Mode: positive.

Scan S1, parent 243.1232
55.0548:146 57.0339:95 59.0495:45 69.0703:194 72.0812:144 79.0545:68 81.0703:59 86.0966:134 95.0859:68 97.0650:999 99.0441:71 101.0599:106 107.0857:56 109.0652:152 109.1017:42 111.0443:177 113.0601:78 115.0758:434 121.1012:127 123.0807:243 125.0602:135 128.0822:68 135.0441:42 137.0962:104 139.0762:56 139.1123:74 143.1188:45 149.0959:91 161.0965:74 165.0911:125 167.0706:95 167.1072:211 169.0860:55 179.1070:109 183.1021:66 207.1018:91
Ion C12H19O5+; neutral C12H18O5, RDBE 4; structure open. Elutes at 153 s.
Assigned peaks: 207.1018 = C12H15O3+ (2 H2O lost); 183.1021 = C10H15O3+ (C2H4O2 lost); 179.1070 = C11H15O2+ (CH2O2 + H2O lost); 169.0860 = C9H13O3+ (C3H6O2 lost); 167.1072 = C10H15O2+ (C2H4O3 lost); 167.0706 = C9H11O3+ (C3H8O2 lost); 165.0911 = C10H13O2+ (C2H6O3 lost); 161.0965 = C11H13O+ (CH6O4 lost); 149.0959 = C10H13O+ (C2H6O4 lost); 139.1123 = C9H15O+ (C3H4O4 lost); 139.0762 = C8H11O2+ (C4H8O3 lost); 137.0962 = C9H13O+ (C3H6O4 lost); 125.0602 = C7H9O2+ (C5H10O3 lost); 121.1012 = C9H13+ (C3H6O5 lost); 115.0758 = C6H11O2+ (C6H8O3 lost); 113.0601 = C6H9O2+ (C6H10O3 lost); 111.0443 = C6H7O2+ (C6H12O3 lost); 109.1017 = C8H13+ (C4H6O5 lost); 109.0652 = C7H9O+ (C5H10O4 lost); 107.0857 = C8H11+ (C4H8O5 lost); 101.0599 = C5H9O2+ (C7H10O3 lost); 99.0441 = C5H7O2+ (C7H12O3 lost); 97.0650 = C6H9O+ (C6H10O4 lost); 95.0859 = C7H11+ (C5H8O5 lost); 81.0703 = C6H9+ (C6H10O5 lost); 79.0545 = C6H7+ (C6H12O5 lost); 69.0703 = C5H9+ (C7H10O5 lost); 59.0495 = C3H7O+ (C9H12O4 lost); 57.0339 = C3H5O+ (C9H14O4 lost); 55.0548 = C4H7+ (C8H12O5 lost)

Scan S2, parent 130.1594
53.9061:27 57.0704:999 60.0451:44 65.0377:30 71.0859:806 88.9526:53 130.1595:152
Ion formula C8H20N+; adduct and structure open. Class: Organonitrogen compounds. Elutes at 167 s.
Assigned peaks: 130.1595 = C8H20N+ (precursor); 71.0859 = C5H11+ (C3H9N lost); 57.0704 = C4H9+ (C4H11N lost)

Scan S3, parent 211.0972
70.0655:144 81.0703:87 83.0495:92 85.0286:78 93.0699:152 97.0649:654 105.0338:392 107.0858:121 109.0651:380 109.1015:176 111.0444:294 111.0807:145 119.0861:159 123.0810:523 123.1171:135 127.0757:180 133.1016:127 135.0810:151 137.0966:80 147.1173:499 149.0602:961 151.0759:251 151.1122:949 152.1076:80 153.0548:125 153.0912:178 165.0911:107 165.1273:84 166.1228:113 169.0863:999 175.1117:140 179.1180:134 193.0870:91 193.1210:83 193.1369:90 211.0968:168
Level 4: C11H15O4+. Elutes at 161 s.
Assigned peaks: 211.0968 = C11H15O4+ (precursor); 193.0870 = C11H13O3+ (H2O lost); 169.0863 = C9H13O3+ (C2H2O lost); 165.0911 = C10H13O2+ (CH2O2 lost); 153.0912 = C9H13O2+ (C2H2O2 lost); 153.0548 = C8H9O3+ (C3H6O lost); 151.0759 = C9H11O2+ (C2H4O2 lost); 149.0602 = C9H9O2+ (C2H6O2 lost); 137.0966 = C9H13O+ (C2H2O3 lost); 135.0810 = C9H11O+ (C2H4O3 lost); 133.1016 = C10H13+ (CH2O4 lost); 127.0757 = C7H11O2+ (C4H4O2 lost); 123.1171 = C9H15+ (C2O4 lost); 119.0861 = C9H11+ (C2H4O4 lost); 111.0807 = C7H11O+ (C4H4O3 lost); 111.0444 = C6H7O2+ (C5H8O2 lost); 109.1015 = C8H13+ (C3H2O4 lost); 109.0651 = C7H9O+ (C4H6O3 lost); 107.0858 = C8H11+ (C3H4O4 lost); 105.0338 = C7H5O+ (C4H10O3 lost); 97.0649 = C6H9O+ (C5H6O3 lost); 93.0699 = C7H9+ (C4H6O4 lost); 85.0286 = C4H5O2+ (C7H10O2 lost); 83.0495 = C5H7O+ (C6H8O3 lost); 81.0703 = C6H9+ (C5H6O4 lost)

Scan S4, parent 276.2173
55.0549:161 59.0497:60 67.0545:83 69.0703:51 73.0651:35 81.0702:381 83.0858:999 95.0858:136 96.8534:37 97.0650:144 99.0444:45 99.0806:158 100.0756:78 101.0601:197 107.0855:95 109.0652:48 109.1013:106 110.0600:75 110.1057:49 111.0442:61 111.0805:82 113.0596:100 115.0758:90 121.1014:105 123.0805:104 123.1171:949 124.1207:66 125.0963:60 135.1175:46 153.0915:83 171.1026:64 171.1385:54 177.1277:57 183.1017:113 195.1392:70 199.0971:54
C14H30NO4+; most likely C14H26O4 as [M+NH4]+. No structure assigned. Elutes at 256 s.
Assigned peaks: 195.1392 = C12H19O2+ (C2H11NO2 lost); 177.1277 = C12H17O+ (C2H13NO3 lost); 171.1385 = C10H19O2+ (C4H11NO2 lost); 135.1175 = C10H15+ (C4H15NO4 lost); 125.0963 = C8H13O+ (C6H17NO3 lost); 123.1171 = C9H15+ (C5H15NO4 lost); 121.1014 = C9H13+ (C5H17NO4 lost); 115.0758 = C6H11O2+ (C8H19NO2 lost); 113.0596 = C6H9O2+ (C8H21NO2 lost); 111.0805 = C7H11O+ (C7H19NO3 lost); 111.0442 = C6H7O2+ (C8H23NO2 lost); 109.1013 = C8H13+ (C6H17NO4 lost); 109.0652 = C7H9O+ (C7H21NO3 lost); 107.0855 = C8H11+ (C6H19NO4 lost); 101.0601 = C5H9O2+ (C9H21NO2 lost); 99.0806 = C6H11O+ (C8H19NO3 lost); 99.0444 = C5H7O2+ (C9H23NO2 lost); 97.0650 = C6H9O+ (C8H21NO3 lost); 95.0858 = C7H11+ (C7H19NO4 lost); 83.0858 = C6H11+ (C8H19NO4 lost); 81.0702 = C6H9+ (C8H21NO4 lost); 69.0703 = C5H9+; 67.0545 = C5H7+; 59.0497 = C3H7O+; 55.0549 = C4H7+

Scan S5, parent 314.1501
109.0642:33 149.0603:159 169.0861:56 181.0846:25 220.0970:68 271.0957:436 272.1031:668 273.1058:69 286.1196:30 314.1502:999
Ion C17H20N3O3+; neutral C17H19N3O3, RDBE 10; structure open. Elutes at 180 s.
Assigned peaks: 314.1502 = C17H20N3O3+ (precursor); 286.1196 = C15H16N3O3+ (C2H4 lost); 272.1031 = C14H14N3O3+ (C3H6 lost); 271.0957 = C14H13N3O3+•; 220.0970 = C12H14NO3+ (C5H6N2 lost); 169.0861 = C9H13O3+ (C8H7N3 lost); 149.0603 = C9H9O2+ (C8H11N3O lost); 109.0642 = C7H9O+

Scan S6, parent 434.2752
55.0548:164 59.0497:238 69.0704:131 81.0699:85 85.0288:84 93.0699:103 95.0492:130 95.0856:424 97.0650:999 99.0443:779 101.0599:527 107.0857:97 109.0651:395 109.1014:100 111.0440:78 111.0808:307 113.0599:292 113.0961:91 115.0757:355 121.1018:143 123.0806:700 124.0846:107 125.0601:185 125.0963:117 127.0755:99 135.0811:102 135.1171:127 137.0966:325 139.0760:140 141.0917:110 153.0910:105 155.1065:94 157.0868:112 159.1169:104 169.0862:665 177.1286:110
Ion formula probably C21H40NO8+. Elutes at 216 s.
Assigned peaks: 177.1286 = C12H17O+; 169.0862 = C9H13O3+; 159.1169 = C12H15+; 157.0868 = C8H13O3+; 155.1065 = C9H15O2+; 153.0910 = C9H13O2+; 141.0917 = C8H13O2+; 139.0760 = C8H11O2+; 137.0966 = C9H13O+; 135.1171 = C10H15+; 135.0811 = C9H11O+; 127.0755 = C7H11O2+; 125.0963 = C8H13O+; 125.0601 = C7H9O2+; 121.1018 = C9H13+; 115.0757 = C6H11O2+; 113.0961 = C7H13O+; 113.0599 = C6H9O2+; 111.0808 = C7H11O+; 111.0440 = C6H7O2+; 109.1014 = C8H13+; 109.0651 = C7H9O+; 107.0857 = C8H11+; 101.0599 = C5H9O2+; 99.0443 = C5H7O2+; 97.0650 = C6H9O+; 95.0856 = C7H11+; 95.0492 = C6H7O+; 93.0699 = C7H9+; 85.0288 = C4H5O2+; 81.0699 = C6H9+; 69.0704 = C5H9+; 59.0497 = C3H7O+; 55.0548 = C4H7+

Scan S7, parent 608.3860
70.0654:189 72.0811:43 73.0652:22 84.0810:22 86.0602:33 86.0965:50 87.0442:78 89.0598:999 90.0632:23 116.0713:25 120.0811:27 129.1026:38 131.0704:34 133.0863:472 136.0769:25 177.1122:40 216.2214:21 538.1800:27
C26H54O14, seen as [M+NH4]+; assigned to HO-PEG13-OH, OCCOCCOCCOCCOCCOCCOCCOCCOCCOCCOCCOCCOCCO. Class: Organooxygen compounds. Elutes at 171 s.
Possible structures for C26H54O14 [M+NH4]+ (probability): 94% HO-PEG13-OH, OCCOCCOCCOCCOCCOCCOCCOCCOCCOCCOCCOCCOCCO; 6% none of these
Assigned peaks: 133.0863 = C6H13O3+ (*CCOCCOCCO); 89.0598 = C4H9O2+ (*CCOCCO); 87.0442 = C4H7O2+

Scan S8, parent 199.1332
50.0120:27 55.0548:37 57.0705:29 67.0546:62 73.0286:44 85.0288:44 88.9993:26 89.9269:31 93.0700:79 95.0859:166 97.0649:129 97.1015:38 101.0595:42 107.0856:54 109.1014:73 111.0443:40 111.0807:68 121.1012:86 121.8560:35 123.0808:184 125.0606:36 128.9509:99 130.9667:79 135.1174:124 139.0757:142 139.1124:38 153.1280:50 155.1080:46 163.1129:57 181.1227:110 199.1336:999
Ion formula C11H19O3+; adduct and structure open. Elutes at 226 s.
Assigned peaks: 199.1336 = C11H19O3+ (precursor); 181.1227 = C11H17O2+ (H2O lost); 163.1129 = C11H15O+ (2 H2O lost); 155.1080 = C9H15O2+ (C2H4O lost); 153.1280 = C10H17O+ (CH2O2 lost); 139.1124 = C9H15O+ (C2H4O2 lost); 139.0757 = C8H11O2+ (C3H8O lost); 135.1174 = C10H15+ (CH2O2 + H2O lost); 125.0606 = C7H9O2+ (C4H10O lost); 121.1012 = C9H13+ (C2H6O3 lost); 111.0807 = C7H11O+ (C4H8O2 lost); 111.0443 = C6H7O2+ (C5H12O lost); 109.1014 = C8H13+ (C3H6O3 lost); 107.0856 = C8H11+ (C3H8O3 lost); 101.0595 = C5H9O2+ (C6H10O lost); 97.1015 = C7H13+ (C4H6O3 lost); 97.0649 = C6H9O+ (C5H10O2 lost); 95.0859 = C7H11+ (C4H8O3 lost); 93.0700 = C7H9+ (C4H10O3 lost); 85.0288 = C4H5O2+ (C7H14O lost); 73.0286 = C3H5O2+ (C8H14O lost); 67.0546 = C5H7+ (C6H12O3 lost); 57.0705 = C4H9+ (C7H10O3 lost); 55.0548 = C4H7+ (C7H12O3 lost)

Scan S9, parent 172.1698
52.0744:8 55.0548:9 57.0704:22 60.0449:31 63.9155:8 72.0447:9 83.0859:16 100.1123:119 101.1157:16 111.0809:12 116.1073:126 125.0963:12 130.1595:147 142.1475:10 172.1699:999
C10H22NO+; most likely C10H21NO as [M+H]+. No structure assigned. Class: Carboxylic acids and derivatives. Elutes at 262 s.
Possible structures for C10H21NO [M+H]+ (probability): 37% N,N-Dibutylacetamide, CCCCN(CCCC)C(C)=O; 9% N-octylacetamide, CCCCCCCCNC(C)=O; 54% none of these
Assigned peaks: 172.1699 = C10H22NO+ (precursor); 130.1595 = C8H20N+ (C2H2O lost); 116.1073 = C6H14NO+ (C4H8 lost); 100.1123 = C6H14N+ (C4H8O lost); 83.0859 = C6H11+ (C4H11NO lost); 72.0447 = C3H6NO+ (C7H16 lost); 60.0449 = C2H6NO+ (C8H16 lost); 57.0704 = C4H9+ (C6H13NO lost); 55.0548 = C4H7+ (C6H15NO lost)

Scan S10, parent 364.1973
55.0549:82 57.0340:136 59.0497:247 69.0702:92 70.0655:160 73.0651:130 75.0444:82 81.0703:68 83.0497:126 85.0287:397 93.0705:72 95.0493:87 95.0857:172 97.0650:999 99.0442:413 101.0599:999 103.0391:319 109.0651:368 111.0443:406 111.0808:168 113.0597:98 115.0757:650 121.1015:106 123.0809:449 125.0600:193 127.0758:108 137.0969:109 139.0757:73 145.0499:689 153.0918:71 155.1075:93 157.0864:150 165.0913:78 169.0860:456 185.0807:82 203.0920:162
Ion formula C16H30NO8+; adduct and structure open. Another ion of the same compound would help confirm this. Elutes at 169 s.
Assigned peaks: 203.0920 = C9H15O5+ (C7H15NO3 lost); 185.0807 = C9H13O4+ (C7H17NO4 lost); 169.0860 = C9H13O3+ (C7H17NO5 lost); 165.0913 = C10H13O2+ (C6H17NO6 lost); 157.0864 = C8H13O3+; 155.1075 = C9H15O2+; 153.0918 = C9H13O2+; 145.0499 = C6H9O4+; 139.0757 = C8H11O2+; 137.0969 = C9H13O+; 127.0758 = C7H11O2+; 125.0600 = C7H9O2+; 121.1015 = C9H13+; 115.0757 = C6H11O2+; 113.0597 = C6H9O2+; 111.0808 = C7H11O+; 111.0443 = C6H7O2+; 109.0651 = C7H9O+; 103.0391 = C4H7O3+; 101.0599 = C5H9O2+; 99.0442 = C5H7O2+; 97.0650 = C6H9O+; 95.0857 = C7H11+; 95.0493 = C6H7O+; 93.0705 = C7H9+; 85.0287 = C4H5O2+; 83.0497 = C5H7O+; 81.0703 = C6H9+; 75.0444 = C3H7O2+; 73.0651 = C4H9O+; 70.0655 = C4H8N+; 69.0702 = C5H9+; 59.0497 = C3H7O+; 57.0340 = C3H5O+; 55.0549 = C4H7+

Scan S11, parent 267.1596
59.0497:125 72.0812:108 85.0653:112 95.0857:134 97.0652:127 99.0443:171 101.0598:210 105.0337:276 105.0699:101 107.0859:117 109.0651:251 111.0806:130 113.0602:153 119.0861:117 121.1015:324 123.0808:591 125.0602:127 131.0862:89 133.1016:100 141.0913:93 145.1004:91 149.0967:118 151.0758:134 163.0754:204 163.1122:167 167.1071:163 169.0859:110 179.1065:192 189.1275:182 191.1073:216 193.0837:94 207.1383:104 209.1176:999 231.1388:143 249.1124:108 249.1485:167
Ion formula C15H23O4+; adduct and structure open. Elutes at 184 s.
Assigned peaks: 249.1485 = C15H21O3+ (H2O lost); 231.1388 = C15H19O2+ (2 H2O lost); 209.1176 = C12H17O3+ (C3H6O lost); 207.1383 = C13H19O2+ (C2H4O2 lost); 191.1073 = C12H15O2+ (C3H8O2 lost); 189.1275 = C13H17O+ (C2H6O3 lost); 179.1065 = C11H15O2+ (C4H8O2 lost); 169.0859 = C9H13O3+ (C6H10O lost); 167.1071 = C10H15O2+ (C5H8O2 lost); 163.1122 = C11H15O+ (C4H8O3 lost); 163.0754 = C10H11O2+ (C5H12O2 lost); 151.0758 = C9H11O2+ (C6H12O2 lost); 149.0967 = C10H13O+ (C5H10O3 lost); 141.0913 = C8H13O2+ (C7H10O2 lost); 133.1016 = C10H13+ (C5H10O4 lost); 131.0862 = C10H11+ (C5H12O4 lost); 125.0602 = C7H9O2+ (C8H14O2 lost); 121.1015 = C9H13+ (C6H10O4 lost); 119.0861 = C9H11+ (C6H12O4 lost); 113.0602 = C6H9O2+ (C9H14O2 lost); 111.0806 = C7H11O+ (C8H12O3 lost); 109.0651 = C7H9O+ (C8H14O3 lost); 107.0859 = C8H11+ (C7H12O4 lost); 105.0699 = C8H9+ (C7H14O4 lost); 105.0337 = C7H5O+ (C8H18O3 lost); 101.0598 = C5H9O2+ (C10H14O2 lost); 99.0443 = C5H7O2+ (C10H16O2 lost); 97.0652 = C6H9O+ (C9H14O3 lost); 95.0857 = C7H11+ (C8H12O4 lost); 85.0653 = C5H9O+ (C10H14O3 lost); 59.0497 = C3H7O+

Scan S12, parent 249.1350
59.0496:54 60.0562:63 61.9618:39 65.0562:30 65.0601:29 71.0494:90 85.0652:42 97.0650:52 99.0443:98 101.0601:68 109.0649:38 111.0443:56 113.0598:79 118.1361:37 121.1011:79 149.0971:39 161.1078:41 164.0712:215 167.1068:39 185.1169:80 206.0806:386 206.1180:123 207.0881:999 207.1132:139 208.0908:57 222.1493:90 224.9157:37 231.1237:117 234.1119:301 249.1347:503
Ion formula probably C12H17N4O2+. Elutes at 161 s.
Assigned peaks: 249.1347 = C12H17N4O2+ (precursor); 234.1119 = C11H14N4O2+•; 231.1237 = C12H15N4O+ (H2O lost); 207.1132 = C11H15N2O2+ (CH2N2 lost); 207.0881 = C9H11N4O2+ (C3H6 lost); 206.0806 = C9H10N4O2+•; 164.0712 = C9H10NO2+ (C3H7N3 lost); 161.1078 = C10H13N2+ (C2H4N2O2 lost); 121.1011 = C9H13+ (C3H4N4O2 lost); 113.0598 = C6H9O2+ (C6H8N4 lost); 111.0443 = C6H7O2+ (C6H10N4 lost); 101.0601 = C5H9O2+ (C7H8N4 lost); 99.0443 = C5H7O2+ (C7H10N4 lost); 97.0650 = C6H9O+ (C6H8N4O lost); 85.0652 = C5H9O+ (C7H8N4O lost); 71.0494 = C4H7O+ (C8H10N4O lost); 59.0496 = C3H7O+ (C9H10N4O lost)

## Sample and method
Species: Homo sapiens
Acquired on: Q Exactive
Study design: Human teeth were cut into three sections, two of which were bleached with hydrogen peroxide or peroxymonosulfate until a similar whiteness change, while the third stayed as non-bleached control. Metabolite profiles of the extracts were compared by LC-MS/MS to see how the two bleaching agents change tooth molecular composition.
This injection: treatment: peroxymonosulfate bleaching; material: tooth crown (enamel and dentin); method: C18 LC-MS/MS positive mode DDA, Q Exactive
Data set: phase 3 300 human teeth samples
